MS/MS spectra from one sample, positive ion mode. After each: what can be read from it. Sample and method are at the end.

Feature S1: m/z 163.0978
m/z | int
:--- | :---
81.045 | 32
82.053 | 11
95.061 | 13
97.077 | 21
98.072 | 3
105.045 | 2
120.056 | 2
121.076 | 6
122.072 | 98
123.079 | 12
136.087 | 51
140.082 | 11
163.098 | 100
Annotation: The ion is C8H11N4+. RT 13.0 min.
Peaks: 81.045: C4H5N2+ (loss of C4H6N2) | 95.061: C5H7N2+ (loss of C3H4N2) | 97.077: C5H9N2+ (loss of C3H2N2) | 121.076: C7H9N2+ (loss of CH2N2) | 122.072: C6H8N3+ (loss of C2H3N) | 123.079: C6H9N3+• | 136.087: C7H10N3+ (loss of HCN) | 163.098: C8H11N4+ precursor

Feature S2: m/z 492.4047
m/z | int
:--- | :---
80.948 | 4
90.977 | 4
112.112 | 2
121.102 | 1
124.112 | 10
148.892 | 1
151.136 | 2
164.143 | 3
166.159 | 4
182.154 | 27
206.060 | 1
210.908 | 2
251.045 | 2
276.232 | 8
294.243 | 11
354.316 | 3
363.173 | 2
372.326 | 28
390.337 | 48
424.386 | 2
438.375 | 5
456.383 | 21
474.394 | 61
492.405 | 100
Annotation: The ion is C30H54NO4+. RT 13.1 min.
Peaks: 124.112: C8H14N+ | 164.143: C11H18N+ | 166.159: C11H20N+ | 182.154: C11H20NO+ | 276.232: C18H30NO+ | 294.243: C18H32NO2+ | 372.326: C25H42NO+ | 390.337: C25H44NO2+ | 438.375: C30H48NO+ (loss of 3 H2O) | 474.394: C30H52NO3+ (loss of H2O) | 492.405: C30H54NO4+ precursor

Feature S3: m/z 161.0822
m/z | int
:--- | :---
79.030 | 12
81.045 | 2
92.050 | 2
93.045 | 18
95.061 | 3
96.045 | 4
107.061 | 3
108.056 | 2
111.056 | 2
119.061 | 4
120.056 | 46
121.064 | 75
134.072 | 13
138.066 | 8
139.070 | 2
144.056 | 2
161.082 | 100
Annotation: The ion is C8H9N4+. RT 13.0 min.
Peaks: 79.030: C4H3N2+ (loss of C4H6N2) | 93.045: C5H5N2+ (loss of C3H4N2) | 119.061: C7H7N2+ (loss of CH2N2) | 120.056: C6H6N3+ (loss of C2H3N) | 121.064: C6H7N3+• | 134.072: C7H8N3+ (loss of HCN) | 161.082: C8H9N4+ precursor

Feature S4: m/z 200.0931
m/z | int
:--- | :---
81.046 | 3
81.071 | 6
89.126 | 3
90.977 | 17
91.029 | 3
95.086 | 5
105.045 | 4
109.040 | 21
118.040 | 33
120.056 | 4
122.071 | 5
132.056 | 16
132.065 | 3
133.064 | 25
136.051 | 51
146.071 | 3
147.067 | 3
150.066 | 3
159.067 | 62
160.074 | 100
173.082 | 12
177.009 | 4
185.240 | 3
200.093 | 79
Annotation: The ion is C10H10N5+. RT 13.0 min.
Peaks: 105.045: C6H5N2+ (loss of C4H5N3) | 118.040: C6H4N3+ (loss of C4H6N2) | 120.056: C6H6N3+ (loss of C4H4N2) | 122.071: C6H8N3+ (loss of C4H2N2) | 132.056: C7H6N3+ (loss of C3H4N2) | 133.064: C7H7N3+• | 159.067: C8H7N4+ (loss of C2H3N) | 160.074: C8H8N4+• | 173.082: C9H9N4+ (loss of HCN) | 200.093: C10H10N5+ precursor

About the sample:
Mass spectrometer: Q Exactive
Sample metadata: run type: blank
Title: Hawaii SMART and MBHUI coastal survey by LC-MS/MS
